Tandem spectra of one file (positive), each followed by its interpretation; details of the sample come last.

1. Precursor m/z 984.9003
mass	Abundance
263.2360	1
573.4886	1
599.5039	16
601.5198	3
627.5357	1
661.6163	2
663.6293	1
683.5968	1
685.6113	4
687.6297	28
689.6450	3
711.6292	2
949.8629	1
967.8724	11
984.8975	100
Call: Level 3: TG 60:4 | C63H114O6 | [M+NH4]+. Sum composition; the individual chains are not resolved. Eluted at 11.1 min.
Assigned peaks: 984.8975 C63H118NO6+ (precursor); 967.8724 C63H115O6+ (NH3 lost); 711.6292 C47H83O4+; 689.6450 C45H85O4+; 687.6297 C45H83O4+; 685.6113 C45H81O4+; 661.6163 C43H81O4+; 601.5198 C39H69O4+; 599.5039 C39H67O4+

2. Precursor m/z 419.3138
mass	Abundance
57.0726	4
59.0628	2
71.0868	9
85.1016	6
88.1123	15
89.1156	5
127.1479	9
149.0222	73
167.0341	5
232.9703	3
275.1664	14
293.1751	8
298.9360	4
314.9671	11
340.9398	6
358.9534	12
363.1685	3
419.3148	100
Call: Ion C26H43O4+, likely [M+H]+ of C26H42O4; structure open. Likely class: Benzene and substituted derivatives. Eluted at 14.4 min.
Candidates for C26H42O4 [M+H]+, with the chance of each: Diisononyl phthalate, CC(C)CCCCCCOC(=O)c1ccccc1C(=O)OCCCCCCC(C)C 0.30; Bis(3,5,5-trimethylhexyl) phthalate, CC(CCOC(=O)c1ccccc1C(=O)OCCC(C)CC(C)(C)C)CC(C)(C)C 0.09; Dinonyl phthalate, CCCCCCCCCOC(=O)c1ccccc1C(=O)OCCCCCCCCC 0.04; bis(4,6-dimethylheptyl) benzene-1,2-dicarboxylate, CC(C)CC(C)CCCOC(=O)c1ccccc1C(=O)OCCCC(C)CC(C)C 0.03; none of these 0.54
Assigned peaks: 419.3148 C26H43O4+ (precursor); 293.1751 C17H25O4+; 275.1664 C17H23O3+; 167.0341 C8H7O4+; 149.0222 C8H5O3+; 127.1479 C9H19+; 85.1016 C6H13+

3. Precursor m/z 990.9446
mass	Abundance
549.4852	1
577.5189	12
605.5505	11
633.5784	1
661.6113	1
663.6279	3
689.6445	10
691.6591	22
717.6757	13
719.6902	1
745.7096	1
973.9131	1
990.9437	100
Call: Level 3: TG 60:1 | C63H120O6 | [M+NH4]+. Eluted at 11.9 min.
Assigned peaks: 990.9437 C63H124NO6+ (precursor); 719.6902 C47H91O4+; 717.6757 C47H89O4+; 691.6591 C45H87O4+; 689.6445 C45H85O4+; 663.6279 C43H83O4+; 605.5505 C39H73O4+; 577.5189 C37H69O4+

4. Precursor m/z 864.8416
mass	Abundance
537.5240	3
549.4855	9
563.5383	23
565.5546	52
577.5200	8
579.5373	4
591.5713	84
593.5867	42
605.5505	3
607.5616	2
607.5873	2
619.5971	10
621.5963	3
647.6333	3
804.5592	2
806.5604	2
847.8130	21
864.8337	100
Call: Best ion formula, uncertain: C55H110NO5+. Eluted at 11.2 min.
Assigned peaks: 864.8337 C55H110NO5+ (precursor); 847.8130 C55H107O5+ (NH3 lost); 593.5867 C39H77O3+; 591.5713 C39H75O3+; 579.5373 C37H71O4+; 565.5546 C37H73O3+; 563.5383 C37H71O3+

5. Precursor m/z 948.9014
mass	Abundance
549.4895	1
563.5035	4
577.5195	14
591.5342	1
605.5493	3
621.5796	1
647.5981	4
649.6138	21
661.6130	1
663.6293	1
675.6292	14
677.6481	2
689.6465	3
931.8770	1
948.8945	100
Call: Level 3: TG 57:1 | C60H114O6 | [M+NH4]+. Only the total of carbons and double bonds is known. Eluted at 11.4 min.
Assigned peaks: 948.8945 C60H118NO6+ (precursor); 689.6465 C45H85O4+; 677.6481 C44H85O4+; 675.6292 C44H83O4+; 663.6293 C43H83O4+; 661.6130 C43H81O4+; 649.6138 C42H81O4+; 647.5981 C42H79O4+; 605.5493 C39H73O4+; 591.5342 C38H71O4+; 577.5195 C37H69O4+; 563.5035 C36H67O4+; 549.4895 C35H65O4+

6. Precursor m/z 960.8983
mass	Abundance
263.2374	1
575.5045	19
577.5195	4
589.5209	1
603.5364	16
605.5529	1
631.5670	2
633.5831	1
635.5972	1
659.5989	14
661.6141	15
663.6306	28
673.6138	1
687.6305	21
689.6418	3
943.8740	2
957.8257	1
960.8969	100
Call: Level 3: TG 58:2 | C61H114O6 | [M+NH4]+. Only the total of carbons and double bonds is known. Eluted at 11.3 min.
Assigned peaks: 960.8969 C61H118NO6+ (precursor); 943.8740 C61H115O6+ (NH3 lost); 689.6418 C45H85O4+; 687.6305 C45H83O4+; 663.6306 C43H83O4+; 661.6141 C43H81O4+; 659.5989 C43H79O4+; 633.5831 C41H77O4+; 631.5670 C41H75O4+; 605.5529 C39H73O4+; 603.5364 C39H71O4+; 577.5195 C37H69O4+; 575.5045 C37H67O4+

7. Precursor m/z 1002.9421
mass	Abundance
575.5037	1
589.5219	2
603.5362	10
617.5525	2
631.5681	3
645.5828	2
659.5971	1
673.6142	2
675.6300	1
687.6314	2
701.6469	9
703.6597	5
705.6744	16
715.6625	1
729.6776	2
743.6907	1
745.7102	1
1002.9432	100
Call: Lipid: TG 61:2 (C64H120O6, [M+NH4]+). Eluted at 11.7 min.
Assigned peaks: 1002.9432 C64H124NO6+ (precursor); 745.7102 C49H93O4+; 729.6776 C48H89O4+; 715.6625 C47H87O4+; 705.6744 C46H89O4+; 703.6597 C46H87O4+; 701.6469 C46H85O4+; 687.6314 C45H83O4+; 675.6300 C44H83O4+; 673.6142 C44H81O4+; 659.5971 C43H79O4+; 645.5828 C42H77O4+; 631.5681 C41H75O4+; 617.5525 C40H73O4+; 603.5362 C39H71O4+; 589.5219 C38H69O4+; 575.5037 C37H67O4+

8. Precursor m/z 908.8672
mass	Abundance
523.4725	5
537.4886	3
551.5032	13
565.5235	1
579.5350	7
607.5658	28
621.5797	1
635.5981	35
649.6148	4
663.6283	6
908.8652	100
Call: Lipid: TG 54:0 (C57H110O6, [M+NH4]+). Only the total of carbons and double bonds is known. Eluted at 11.2 min.
Assigned peaks: 908.8652 C57H114NO6+ (precursor); 663.6283 C43H83O4+; 649.6148 C42H81O4+; 635.5981 C41H79O4+; 607.5658 C39H75O4+; 579.5350 C37H71O4+; 551.5032 C35H67O4+; 537.4886 C34H65O4+; 523.4725 C33H63O4+

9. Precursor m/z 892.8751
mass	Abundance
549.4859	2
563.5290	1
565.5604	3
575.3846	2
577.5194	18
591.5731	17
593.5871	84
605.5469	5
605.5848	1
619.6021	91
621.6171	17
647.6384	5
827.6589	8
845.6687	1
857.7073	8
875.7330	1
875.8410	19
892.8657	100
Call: Best ion formula, uncertain: C57H114NO5+. Eluted at 11.5 min.
Assigned peaks: 892.8657 C57H114NO5+ (precursor); 875.8410 C57H111O5+ (NH3 lost); 647.6384 C43H83O3+; 621.6171 C41H81O3+; 619.6021 C41H79O3+; 593.5871 C39H77O3+; 591.5731 C39H75O3+

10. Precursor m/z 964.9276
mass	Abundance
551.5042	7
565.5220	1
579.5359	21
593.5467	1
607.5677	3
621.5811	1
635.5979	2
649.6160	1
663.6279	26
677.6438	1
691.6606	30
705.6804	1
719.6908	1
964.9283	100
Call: [M+NH4]+ of TG 58:0, C61H118O6 (rule-based lipid annotation). Only the total of carbons and double bonds is known. Eluted at 11.8 min.
Assigned peaks: 964.9283 C61H122NO6+ (precursor); 691.6606 C45H87O4+; 677.6438 C44H85O4+; 663.6279 C43H83O4+; 635.5979 C41H79O4+; 607.5677 C39H75O4+; 579.5359 C37H71O4+; 551.5042 C35H67O4+

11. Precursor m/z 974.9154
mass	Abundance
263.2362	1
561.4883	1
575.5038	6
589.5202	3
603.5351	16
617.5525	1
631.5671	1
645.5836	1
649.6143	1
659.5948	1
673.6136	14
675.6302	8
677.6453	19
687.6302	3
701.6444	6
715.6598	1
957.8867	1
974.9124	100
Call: [M+NH4]+ of TG 59:2, C62H116O6 (rule-based lipid annotation). Only the total of carbons and double bonds is known. Eluted at 11.4 min.
Assigned peaks: 974.9124 C62H120NO6+ (precursor); 957.8867 C62H117O6+ (NH3 lost); 715.6598 C47H87O4+; 701.6444 C46H85O4+; 687.6302 C45H83O4+; 677.6453 C44H85O4+; 675.6302 C44H83O4+; 673.6136 C44H81O4+; 631.5671 C41H75O4+; 603.5351 C39H71O4+; 589.5202 C38H69O4+; 575.5038 C37H67O4+; 561.4883 C36H65O4+

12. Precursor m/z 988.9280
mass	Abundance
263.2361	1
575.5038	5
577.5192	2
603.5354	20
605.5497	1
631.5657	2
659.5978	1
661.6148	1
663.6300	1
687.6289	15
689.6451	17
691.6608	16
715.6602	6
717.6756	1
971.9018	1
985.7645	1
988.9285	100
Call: Lipid: TG 60:2 (C63H118O6, [M+NH4]+). Sum composition; the individual chains are not resolved. Eluted at 11.6 min.
Assigned peaks: 988.9285 C63H122NO6+ (precursor); 971.9018 C63H119O6+ (NH3 lost); 717.6756 C47H89O4+; 715.6602 C47H87O4+; 691.6608 C45H87O4+; 689.6451 C45H85O4+; 687.6289 C45H83O4+; 661.6148 C43H81O4+; 659.5978 C43H79O4+; 631.5657 C41H75O4+; 605.5497 C39H73O4+; 603.5354 C39H71O4+; 577.5192 C37H69O4+; 575.5038 C37H67O4+

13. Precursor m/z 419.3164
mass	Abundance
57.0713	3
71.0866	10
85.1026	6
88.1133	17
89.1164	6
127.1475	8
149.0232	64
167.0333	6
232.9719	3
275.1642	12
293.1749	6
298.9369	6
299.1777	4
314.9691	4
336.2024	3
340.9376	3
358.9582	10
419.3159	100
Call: Ion C26H43O4+, likely [M+H]+ of C26H42O4; structure open. Eluted at 12.7 min.
Candidates for C26H42O4 [M+H]+, with the chance of each: Diisononyl phthalate, CC(C)CCCCCCOC(=O)c1ccccc1C(=O)OCCCCCCC(C)C 0.30; Bis(3,5,5-trimethylhexyl) phthalate, CC(CCOC(=O)c1ccccc1C(=O)OCCC(C)CC(C)(C)C)CC(C)(C)C 0.09; Dinonyl phthalate, CCCCCCCCCOC(=O)c1ccccc1C(=O)OCCCCCCCCC 0.04; bis(4,6-dimethylheptyl) benzene-1,2-dicarboxylate, CC(C)CC(C)CCCOC(=O)c1ccccc1C(=O)OCCCC(C)CC(C)C 0.03; none of these 0.54
Assigned peaks: 419.3159 C26H43O4+ (precursor); 293.1749 C17H25O4+; 275.1642 C17H23O3+; 167.0333 C8H7O4+; 149.0232 C8H5O3+; 127.1475 C9H19+; 71.0866 C5H11+

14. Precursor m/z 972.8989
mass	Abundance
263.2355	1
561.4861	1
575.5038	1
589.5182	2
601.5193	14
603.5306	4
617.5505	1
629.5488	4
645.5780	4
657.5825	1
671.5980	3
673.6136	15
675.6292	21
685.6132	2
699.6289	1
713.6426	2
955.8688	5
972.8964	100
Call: [M+NH4]+ of TG 59:3, C62H114O6 (rule-based lipid annotation). Eluted at 11.2 min.
Assigned peaks: 972.8964 C62H118NO6+ (precursor); 955.8688 C62H115O6+ (NH3 lost); 713.6426 C47H85O4+; 699.6289 C46H83O4+; 685.6132 C45H81O4+; 675.6292 C44H83O4+; 673.6136 C44H81O4+; 671.5980 C44H79O4+; 645.5780 C42H77O4+; 629.5488 C41H73O4+; 603.5306 C39H71O4+; 601.5193 C39H69O4+; 589.5182 C38H69O4+; 575.5038 C37H67O4+; 561.4861 C36H65O4+

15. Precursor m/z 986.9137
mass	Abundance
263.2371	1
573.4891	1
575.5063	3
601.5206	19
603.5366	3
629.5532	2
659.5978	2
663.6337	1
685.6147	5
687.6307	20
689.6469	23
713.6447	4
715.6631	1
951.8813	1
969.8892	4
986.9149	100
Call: Lipid: TG 60:3 (C63H116O6, [M+NH4]+). Only the total of carbons and double bonds is known. Eluted at 11.3 min.
Assigned peaks: 986.9149 C63H120NO6+ (precursor); 969.8892 C63H117O6+ (NH3 lost); 713.6447 C47H85O4+; 689.6469 C45H85O4+; 687.6307 C45H83O4+; 685.6147 C45H81O4+; 659.5978 C43H79O4+; 629.5532 C41H73O4+; 603.5366 C39H71O4+; 601.5206 C39H69O4+; 575.5063 C37H67O4+

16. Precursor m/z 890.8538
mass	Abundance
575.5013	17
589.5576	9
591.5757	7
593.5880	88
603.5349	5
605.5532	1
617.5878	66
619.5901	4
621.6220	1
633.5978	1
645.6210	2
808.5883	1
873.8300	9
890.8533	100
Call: Best ion formula, uncertain: C57H112NO5+. Eluted at 11.2 min.
Assigned peaks: 890.8533 C57H112NO5+ (precursor); 873.8300 C57H109O5+ (NH3 lost); 617.5878 C41H77O3+; 593.5880 C39H77O3+; 591.5757 C39H75O3+; 589.5576 C39H73O3+

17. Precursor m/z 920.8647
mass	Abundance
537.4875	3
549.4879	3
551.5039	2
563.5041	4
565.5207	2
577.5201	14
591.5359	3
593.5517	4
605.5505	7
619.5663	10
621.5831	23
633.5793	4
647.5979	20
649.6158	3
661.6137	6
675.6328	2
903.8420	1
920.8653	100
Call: [M+NH4]+ of TG 55:1, C58H110O6 (rule-based lipid annotation). Eluted at 11.1 min.
Assigned peaks: 920.8653 C58H114NO6+ (precursor); 903.8420 C58H111O6+ (NH3 lost); 675.6328 C44H83O4+; 661.6137 C43H81O4+; 649.6158 C42H81O4+; 647.5979 C42H79O4+; 633.5793 C41H77O4+; 621.5831 C40H77O4+; 619.5663 C40H75O4+; 605.5505 C39H73O4+; 593.5517 C38H73O4+; 591.5359 C38H71O4+; 577.5201 C37H69O4+; 565.5207 C36H69O4+; 563.5041 C36H67O4+; 551.5039 C35H67O4+; 549.4879 C35H65O4+; 537.4875 C34H65O4+

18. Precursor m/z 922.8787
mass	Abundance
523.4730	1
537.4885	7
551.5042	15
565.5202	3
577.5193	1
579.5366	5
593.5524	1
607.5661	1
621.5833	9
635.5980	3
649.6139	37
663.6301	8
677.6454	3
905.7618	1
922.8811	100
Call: [M+NH4]+ of TG 55:0, C58H112O6 (rule-based lipid annotation). Only the total of carbons and double bonds is known. Eluted at 11.4 min.
Assigned peaks: 922.8811 C58H116NO6+ (precursor); 677.6454 C44H85O4+; 663.6301 C43H83O4+; 649.6139 C42H81O4+; 635.5980 C41H79O4+; 621.5833 C40H77O4+; 579.5366 C37H71O4+; 565.5202 C36H69O4+; 551.5042 C35H67O4+; 537.4885 C34H65O4+

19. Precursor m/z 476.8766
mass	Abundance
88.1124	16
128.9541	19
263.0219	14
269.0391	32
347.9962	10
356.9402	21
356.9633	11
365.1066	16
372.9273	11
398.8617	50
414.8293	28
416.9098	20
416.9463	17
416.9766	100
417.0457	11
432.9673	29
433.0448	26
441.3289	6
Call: Unknown. Eluted at 14.2 min.

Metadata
Organism or sample type: Rattus norvegicus
This injection: time: 4 week of age; method: RP LC-QTOF; treatment: untrained control; material: plasma; sex: Male; strain: high capacity runner (HCR)
Dataset: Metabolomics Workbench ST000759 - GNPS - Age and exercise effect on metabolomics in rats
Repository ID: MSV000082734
